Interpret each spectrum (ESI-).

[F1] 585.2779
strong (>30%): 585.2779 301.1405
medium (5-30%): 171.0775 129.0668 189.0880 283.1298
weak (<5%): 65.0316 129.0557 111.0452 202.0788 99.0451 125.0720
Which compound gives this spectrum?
The ion is C26H41N4O11-. Estimated probability 0.91.
Fragment ions: 99.0451: C5H7O2- | 111.0452: C6H7O2- | 125.0720: C6H9N2O- | 129.0557: C6H9O3- | 129.0668: C5H9N2O2- | 171.0775: C7H11N2O3- | 189.0880: C7H13N2O4- | 283.1298: C13H19N2O5- | 301.1405: C13H21N2O6- | 585.2779: C26H41N4O11- precursor

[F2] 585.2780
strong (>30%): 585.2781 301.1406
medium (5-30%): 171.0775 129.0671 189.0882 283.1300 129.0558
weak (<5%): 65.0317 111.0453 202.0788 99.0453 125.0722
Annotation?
The ion is C26H41N4O11-. Estimated probability 0.91.
Fragment ions: 99.0453: C5H7O2- | 111.0453: C6H7O2- | 125.0722: C6H9N2O- | 129.0558: C6H9O3- | 129.0671: C5H9N2O2- | 171.0775: C7H11N2O3- | 189.0882: C7H13N2O4- | 283.1300: C13H19N2O5- | 301.1406: C13H21N2O6- | 585.2781: C26H41N4O11- precursor

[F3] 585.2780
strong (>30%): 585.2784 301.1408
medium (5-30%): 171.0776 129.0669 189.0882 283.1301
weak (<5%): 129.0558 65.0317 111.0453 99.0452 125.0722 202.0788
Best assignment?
The ion is C26H41N4O11-. Estimated probability 0.91.
Fragment ions: 99.0452: C5H7O2- | 111.0453: C6H7O2- | 125.0722: C6H9N2O- | 129.0558: C6H9O3- | 129.0669: C5H9N2O2- | 171.0776: C7H11N2O3- | 189.0882: C7H13N2O4- | 283.1301: C13H19N2O5- | 301.1408: C13H21N2O6- | 585.2784: C26H41N4O11- precursor

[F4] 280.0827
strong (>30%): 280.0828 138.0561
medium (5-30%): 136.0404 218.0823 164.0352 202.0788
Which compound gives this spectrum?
Best ion formula, uncertain: C13H14NO6-. Estimated probability 0.54.
Fragment ions: 136.0404: C7H6NO2- | 138.0561: C7H8NO2- | 164.0352: C8H6NO3- | 218.0823: C12H12NO3- loss of CH2O3 | 280.0828: C13H14NO6- precursor

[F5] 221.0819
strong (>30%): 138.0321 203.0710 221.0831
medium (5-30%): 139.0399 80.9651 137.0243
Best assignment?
The ion is C12H13O4-. Estimated probability 1.00.
Fragment ions: 137.0243: C7H5O3- loss of C5H8O | 138.0321: C7H6O3-• | 139.0399: C7H7O3- loss of C5H6O | 203.0710: C12H11O3- loss of H2O | 221.0831: C12H13O4- precursor
